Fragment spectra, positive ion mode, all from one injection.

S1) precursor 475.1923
57.0342 0.05 "C3H5O+"
71.0498 0.36 "C4H7O+"
75.0446 0.04
83.0496 0.09 "C5H7O+"
85.0289 1.00 "C4H5O2+"
91.0397 0.02
97.0288 0.07 "C5H5O2+"
111.0442 0.10 "C6H7O2+"
123.0439 0.04
127.0392 0.16 "C6H7O3+"
129.0547 0.67 "C6H9O3+"
145.0494 0.29 "C6H9O4+"
146.0810 0.04 "C6H12NO3+"
147.0650 0.26 "C6H11O4+"
150.0549 0.33 "C8H8NO2+"
163.0600 0.11 "C6H11O5+"
164.0916 0.04 "C6H14NO4+"
192.0654 0.15 "C10H10NO3+"
216.0657 0.04
255.0863 0.03
296.1128 0.26 "C14H18NO6+ (loss of C6H13NO5)"
312.1067 0.20
C20H31N2O11+; most likely C20H27NO11 as [M+NH4]+. No structure assigned. Class: Organooxygen compounds. Elutes at 199 s.

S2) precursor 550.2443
58.0659 0.60 "C3H8N+"
167.0703 0.10 "C9H11O3+"
183.0646 0.05 "C9H11O4+"
207.0651 0.05 "C11H11O4+"
277.0860 0.09 "C18H13O3+"
279.1019 0.03 "C18H15O3+"
280.1088 0.03
281.1167 0.03 "C18H17O3+"
291.1015 0.10 "C19H15O3+"
293.0835 0.03
293.1167 0.22 "C19H17O3+"
295.0963 0.27 "C18H15O4+"
296.1046 0.06 "C18H16O4+•"
297.1126 0.06 "C18H17O4+"
307.0965 0.04 "C19H15O4+"
321.1126 0.04 "C20H17O4+"
341.1626 0.05
427.1565 0.04
475.1700 0.03
505.1860 0.03 "C29H29O8+ (loss of C2H7N)"
520.2288 0.07
550.2435 1.00 "C31H36NO8+ (precursor)"
Composition C31H36NO8+; not identified further. Class: Isoflavonoids. Elutes at 277 s.

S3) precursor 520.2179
56.0504 0.04 "C3H6N+"
58.0659 0.13 "C3H8N+"
82.9170 0.05
172.7953 0.05
178.9356 0.04
234.1106 0.04
281.0803 0.31 "C17H13O4+"
295.0965 0.14 "C18H15O4+"
298.0836 0.26 "C17H14O5+•"
313.1065 0.23 "C18H17O5+"
334.7013 0.11
334.7417 0.16
334.8113 0.05
475.1605 0.13 "C24H27O10+ (loss of C2H7N)"
520.2178 1.00 "C26H34NO10+ (precursor)"
Composition C26H34NO10+; not identified further. Elutes at 196 s.

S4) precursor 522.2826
67.0549 0.03
69.0705 0.03
81.0704 0.05 "C6H9+"
83.0859 0.03
86.0968 0.03
88.0398 0.03
95.0859 0.05 "C7H11+"
97.1017 0.02
104.1073 0.21 "C5H14NO+"
109.1015 0.03
184.0732 0.42 "C5H15NO4P+"
263.2368 0.03
337.2733 1.00 "C21H37O3+ (loss of C3H8NO6P)"
350.2686 0.02
504.3438 0.03
C24H45NO9P+; most likely C24H44NO9P as [M+H]+. No structure assigned. Class: Glycerophospholipids. Elutes at 438 s.

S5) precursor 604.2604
82.9018 0.03
85.0289 0.13 "C4H5O2+"
97.0287 0.03
115.0750 0.03
127.0390 0.04
135.1334 0.03
145.0497 0.07 "C6H9O4+"
147.0444 0.12 "C9H7O2+"
163.0388 0.08 "C9H7O3+"
171.0803 0.05 "C12H11O+"
179.0695 0.03
185.0960 0.04 "C13H13O+"
189.0910 0.19 "C12H13O2+"
195.0648 0.13 "C10H11O4+"
203.1063 0.22 "C13H15O2+"
207.0649 0.37 "C11H11O4+"
231.1013 1.00 "C14H15O3+"
263.1274 0.22 "C15H19O4+"
333.9303 0.03
334.7544 0.11
334.7953 0.04
334.8087 0.03
C27H42NO14+; most likely C27H38O14 as [M+NH4]+. No structure assigned. Elutes at 307 s.

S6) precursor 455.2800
71.0498 0.23 "C4H7O+"
95.0860 0.20 "C7H11+"
109.1015 0.64 "C8H13+"
121.1015 0.22 "C9H13+"
127.1117 0.63 "C8H15O+"
133.1012 0.22 "C10H13+"
135.1171 0.26 "C10H15+"
153.0543 0.34 "C8H9O3+"
153.1275 0.18 "C10H17O+"
159.1168 0.20 "C12H15+"
181.0494 0.66 "C9H9O4+"
189.1636 0.18 "C14H21+"
201.1640 0.41 "C15H21+"
203.0697 0.24 "C12H11O3+"
221.0806 1.00 "C12H13O4+"
241.0849 0.19
297.1473 0.20
369.2046 0.21
409.2739 0.30 "C27H37O3+ (loss of CH2O2)"
419.2570 0.37
437.2687 0.82 "C28H37O4+ (loss of H2O)"
455.2791 0.29 "C28H39O5+ (precursor)"
Tentative composition C28H39O5+. Elutes at 316 s.

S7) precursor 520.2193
55.0107 0.01
58.0659 0.13 "C3H8N+"
85.0292 0.02 "C4H5O2+"
127.0392 0.02 "C6H7O3+"
139.0377 0.01
167.0560 0.01
167.0705 0.02 "C9H11O3+"
182.0445 0.01
281.0808 0.32 "C17H13O4+"
295.0963 0.13 "C18H15O4+"
298.0831 0.26 "C17H14O5+•"
311.0947 0.01
312.0992 0.01
313.1067 0.28 "C18H17O5+"
340.1537 0.01 "C20H22NO4+ (loss of C6H12O6)"
358.1639 0.03
401.0042 0.01
475.1591 0.14 "C24H27O10+ (loss of C2H7N)"
507.9353 0.01
520.2177 1.00 "C26H34NO10+ (precursor)"
Composition C26H34NO10+; not identified further. Elutes at 115 s.

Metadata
Organism or sample type: Thalictrum dioicum
MS platform: Orbitrap Fusion
Sample: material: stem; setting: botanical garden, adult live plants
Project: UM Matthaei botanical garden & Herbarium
Keywords: Plant peptides
